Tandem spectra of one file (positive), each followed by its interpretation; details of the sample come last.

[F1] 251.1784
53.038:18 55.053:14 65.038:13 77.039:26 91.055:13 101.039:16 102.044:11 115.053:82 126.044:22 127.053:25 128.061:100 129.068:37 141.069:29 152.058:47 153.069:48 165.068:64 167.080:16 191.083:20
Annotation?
Ion formula probably C19H23+. Retention 1.7 min.
Peaks:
- m/z 165.068 C13H9+ loss of C6H14
- m/z 153.069 C12H9+ loss of C7H14
- m/z 141.069 C11H9+ loss of C8H14
- m/z 127.053 C10H7+ loss of C9H16
- m/z 115.053 C9H7+ loss of C10H16
- m/z 101.039 C8H5+ loss of C11H18
- m/z 91.055 C7H7+ loss of C12H16
- m/z 77.039 C6H5+ loss of C13H18
- m/z 65.038 C5H5+ loss of C14H18
- m/z 55.053 C4H7+ loss of C15H16
- m/z 53.038 C4H5+ loss of C15H18

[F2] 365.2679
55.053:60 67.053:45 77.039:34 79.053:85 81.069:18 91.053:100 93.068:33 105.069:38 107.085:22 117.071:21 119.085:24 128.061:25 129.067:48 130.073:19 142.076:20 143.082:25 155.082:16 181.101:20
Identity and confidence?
Ion C22H37O4+, likely [M+H]+ of C22H36O4; structure open. Retention 1.7 min.
Peaks:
- m/z 181.101 C14H13+ loss of C8H24O4
- m/z 119.085 C9H11+
- m/z 117.071 C9H9+
- m/z 107.085 C8H11+
- m/z 105.069 C8H9+
- m/z 93.068 C7H9+
- m/z 91.053 C7H7+
- m/z 81.069 C6H9+
- m/z 79.053 C6H7+
- m/z 77.039 C6H5+
- m/z 67.053 C5H7+
- m/z 55.053 C4H7+

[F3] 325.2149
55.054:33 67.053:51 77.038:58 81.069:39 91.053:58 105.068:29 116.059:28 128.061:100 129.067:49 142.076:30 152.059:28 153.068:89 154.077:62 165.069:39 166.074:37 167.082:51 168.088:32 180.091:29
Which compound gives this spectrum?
Ion formula C22H29O2+; adduct and structure open. Retention 1.7 min.
Peaks:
- m/z 165.069 C13H9+ loss of C9H20O2
- m/z 153.068 C12H9+ loss of C10H20O2
- m/z 105.068 C8H9+
- m/z 91.053 C7H7+
- m/z 81.069 C6H9+
- m/z 77.038 C6H5+
- m/z 67.053 C5H7+
- m/z 55.054 C4H7+

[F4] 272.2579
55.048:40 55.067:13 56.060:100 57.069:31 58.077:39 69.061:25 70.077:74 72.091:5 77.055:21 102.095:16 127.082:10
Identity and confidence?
Ion formula C16H34NO2+; adduct and structure open. Retention 2.1 min.
Peaks:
- m/z 57.069 C4H9+

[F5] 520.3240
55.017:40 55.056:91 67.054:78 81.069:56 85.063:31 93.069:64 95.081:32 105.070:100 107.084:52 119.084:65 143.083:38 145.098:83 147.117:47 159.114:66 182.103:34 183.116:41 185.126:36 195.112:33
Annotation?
Ion C29H46NO7+, likely [M+H]+ of C29H45NO7; structure open. Retention 1.8 min.
Peaks:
- m/z 183.116 C14H15+
- m/z 182.103 C6H16NO5+
- m/z 147.117 C11H15+
- m/z 119.084 C9H11+
- m/z 107.084 C8H11+
- m/z 105.070 C8H9+
- m/z 93.069 C7H9+
- m/z 85.063 C5H9O+
- m/z 81.069 C6H9+
- m/z 67.054 C5H7+
- m/z 55.056 C4H7+
- m/z 55.017 C3H3O+

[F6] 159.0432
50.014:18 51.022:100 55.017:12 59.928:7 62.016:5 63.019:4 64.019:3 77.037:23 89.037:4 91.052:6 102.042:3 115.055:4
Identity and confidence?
Ion formula C10H7O2+; adduct and structure open. Retention 1.3 min.
Peaks:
- m/z 115.055 C9H7+ loss of CO2
- m/z 77.037 C6H5+ loss of C4H2O2
- m/z 55.017 C3H3O+ loss of C7H4O
- m/z 51.022 C4H3+ loss of C6H4O2

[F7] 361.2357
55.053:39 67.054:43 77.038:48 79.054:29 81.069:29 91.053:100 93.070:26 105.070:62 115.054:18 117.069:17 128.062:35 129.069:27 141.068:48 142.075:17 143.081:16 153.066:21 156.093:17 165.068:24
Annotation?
Ion C22H33O4+, likely [M+H]+ of C22H32O4; structure open. Retention 1.7 min.
Peaks:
- m/z 165.068 C13H9+ loss of C9H24O4
- m/z 141.068 C11H9+
- m/z 129.069 C10H9+
- m/z 117.069 C9H9+
- m/z 115.054 C9H7+
- m/z 105.070 C8H9+
- m/z 93.070 C7H9+
- m/z 91.053 C7H7+
- m/z 81.069 C6H9+
- m/z 79.054 C6H7+
- m/z 77.038 C6H5+
- m/z 67.054 C5H7+
- m/z 55.053 C4H7+

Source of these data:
Organism: Antarctic bacteria
Acquired on: Agilent QTOF
Medium: CGA
Treatment: sodium nitroprusside (SNP)
Study: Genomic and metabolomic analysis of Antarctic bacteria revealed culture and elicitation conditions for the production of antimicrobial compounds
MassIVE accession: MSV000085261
